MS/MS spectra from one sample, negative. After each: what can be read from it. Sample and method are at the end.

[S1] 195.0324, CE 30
vs >50% | 75.0073 [C2H3O3-], 195.0324 [C6H11O5S- (precursor)]
s 15-50% | 89.0051 [C3H5OS-], 129.0180 [C5H5O4- (loss of CH6OS)], 177.0216 [C6H9O4S- (loss of H2O)], 176.8944
m 4-15% | 124.0060, 87.0069 [C3H3O3-], 59.0120 [C2H3O2-], 99.0070 [C4H3O3- (loss of C2H8O2S)], 72.9915 [C2HO3-], 80.9637 [HO3S-]
ID: C6H11O5S-; most likely C6H12O5S as [M-H]-. No structure assigned. tR 1.9 min.
Candidates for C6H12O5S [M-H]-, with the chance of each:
  CSCC(O)C(O)C(O)C(=O)O (in silico): 0.17
  6-methylsulfanyloxane-2,3,4,5-tetrol, CSC1OC(O)C(O)C(O)C1O: 0.04
  S-methyl (2R,3R,4R)-2,3,4,5-tetrahydroxypentanethioate, CSC(=O)C(O)C(O)C(O)CO: 0.04
  something else: 0.75

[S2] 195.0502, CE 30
vs >50% | 75.0072 [C2H3O3-], 195.0504 [C6H11O7- (precursor)]
s 15-50% | 129.0179 [C5H5O4- (loss of CH6O3)], 89.0052, 176.8942, 93.0441
m 4-15% | 80.9633, 177.0213, 124.0057, 89.0225 [C3H5O3-], 87.0070 [C3H3O3-], 99.0072 [C4H3O3- (loss of C2H8O4)], 177.0387 [C6H9O6- (loss of H2O)]
ID: Composition C6H11O7-; not identified further. tR 1.9 min.

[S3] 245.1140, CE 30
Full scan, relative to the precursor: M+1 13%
vs >50% | 245.1142 [C10H17N2O5- (precursor)], 203.1029 [C8H15N2O4- (loss of C2H2O)]
s 15-50% | 58.0280 [C2H4NO-], 183.1129 [C9H15N2O2- (loss of CH2O3)], 227.1031 [C10H15N2O4- (loss of H2O)], 185.0918 [C8H13N2O3- (loss of C2H4O2)]
m 4-15% | 159.1126 [C7H15N2O2- (loss of C3H2O3)], 141.1021 [C7H13N2O-], 100.0388 [C4H6NO2-], 201.1232 [C9H17N2O3- (loss of CO2)], 128.0703, 96.9680, 182.8894, 138.0173, 89.0479
ID: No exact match. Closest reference: Aceglutamide, CC(=O)NC(CCC(N)=O)C(=O)O ([M-H]- 187.0724), shifted by +58.0419 (+C3H6O). That gives C10H18N2O5 ([M-H]-). The formula is firmer than the structure. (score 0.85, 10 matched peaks). tR 1.9 min.

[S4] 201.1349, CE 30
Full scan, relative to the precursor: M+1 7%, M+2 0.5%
vs >50% | 156.0767 [C6H10N3O2- (loss of C2H7N)]
s 15-50% | 201.1355 [C8H17N4O2- (precursor)], 114.0546 [C5H8NO2- (loss of C3H9N3)]
ID: C8H17N4O2-; most likely C8H18N4O2 as [M-H]-. No structure assigned. Likely class: Carboxylic acids and derivatives. tR 1.9 min.
Candidates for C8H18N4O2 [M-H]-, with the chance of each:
  N,N-dimethylarginine, [H]N=C(NCCCC(N)C(=O)O)N(C)C: 0.14
  something else: 0.86

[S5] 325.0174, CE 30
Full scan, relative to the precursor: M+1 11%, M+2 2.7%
vs >50% | 74.0054 [C2H4NS-]
s 15-50% | 128.0338 [C5H6NO3-], 206.0120 [C6H8NO5S-], 151.9832, 146.0808 [C6H12NO3-], 86.0232 [C3H4NO2-]
m 4-15% | 132.0113 [C4H6NO2S-], 160.0061 [C5H6NO3S-], 172.0246, 148.0422 [C5H10NO2S-], 145.0968 [C6H13N2O2-], 112.9862 [C4HO4-], 293.9084, 145.0602 [C5H9N2O3-], 267.9346
ID: C9H13N2O7S2-; most likely C9H14N2O7S2 as [M-H]-. No structure assigned. tR 1.9 min.
Candidates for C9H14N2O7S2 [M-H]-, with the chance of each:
  COC(=O)C(=O)NC(CSSCC(N)C(=O)O)C(=O)O (in silico): 0.13
  COC(=O)C(CSSCC(N)C(=O)O)NC(=O)C(=O)O (in silico): 0.03
  something else: 0.84

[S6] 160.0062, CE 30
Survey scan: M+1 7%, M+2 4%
vs >50% | 116.0162 [C4H6NOS- (loss of CO2)]
s 15-50% | 128.0340 [C5H6NO3- (loss of S)], 130.9823, 73.0279 [C3H5O2- (loss of C2HNOS)], 160.0061 [C5H6NO3S- (precursor)]
m 4-15% | 59.0123 [C2H3O2-], 71.0123 [C3H3O2- (loss of C2H3NOS)], 131.9831, 101.0230 [C4H5O3- (loss of CHNS)], 85.0279 [C4H5O2- (loss of CHNOS)], 113.0229 [C5H5O3- (loss of HNS)], 131.0340, 132.9796, 102.9874, 89.0230 [C3H5O3- (loss of C2HNS)], 74.0232 [C2H4NO2- (loss of C3H2OS)]
ID: Tentative composition C5H6NO3S-. Another ion of the same compound would help confirm this. tR 1.9 min.

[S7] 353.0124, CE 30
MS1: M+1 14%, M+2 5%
vs >50% | 114.0182 [C4H4NO3-], 132.0112 [C4H6NO2S-], 102.0005 [C3H4NOS-]
s 15-50% | 172.0239, 160.0060 [C5H6NO3S-], 128.0335 [C5H6NO3-], 148.0057 [C4H6NO3S-], 64.9505 [HS2-], 206.0121 [C6H8NO5S-]
m 4-15% | 70.0279 [C3H4NO-], 100.0386 [C4H6NO2-], 179.9791 [C4H6NO3S2-], 162.9022, 228.7551
ID: C10H13N2O8S2-; most likely C10H14N2O8S2 as [M-H]-. No structure assigned. tR 1.8 min.

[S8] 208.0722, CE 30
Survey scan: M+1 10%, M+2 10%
vs >50% | 164.0819 [C8H10N3O- (loss of CO2)], 136.0865 [C7H10N3- (loss of C2O3)], 108.0552 [C5H6N3-]
s 15-50% | 81.0442 [C4H5N2-], 142.9972, 67.0285 [C3H3N2-], 70.0283 [C3H4NO-], 66.0330 [C4H4N-], 146.0710 [C8H8N3- (loss of CH2O3)], 208.0717 [C9H10N3O3- (precursor)], 161.0444
m 4-15% | 84.0438 [C4H6NO-], 120.0550 [C6H6N3- (loss of C3H4O3)], 73.0275, 59.0120, 173.0083, 89.0225 [C3H5O3-], 124.0062, 112.9864, 165.0840
ID: C9H10N3O3-; most likely C9H11N3O3 as [M-H]-. No structure assigned. Likely class: Carboxylic acids and derivatives. tR 1.8 min.
Candidates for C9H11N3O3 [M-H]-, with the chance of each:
  O=CC=CNC(Cc1cnc[nH]1)C(=O)O (in silico): 0.14
  something else: 0.86

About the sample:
Organism or sample type: Mus musculus
Acquired on: Thermo Q Exactive Orbitrap
Preparation in this study: 20 mg kidney homogenized in cold methanol with 2-chlorophenylalanine, filtered; HSS T3 reversed-phase UPLC, Q Exactive Orbitrap, positive and negative modes.
Sample: treatment: unilateral ischemia-reperfusion (UIR); time: day 21 after surgery; strain: C57BL/6; material: kidney; method: negative mode
Title: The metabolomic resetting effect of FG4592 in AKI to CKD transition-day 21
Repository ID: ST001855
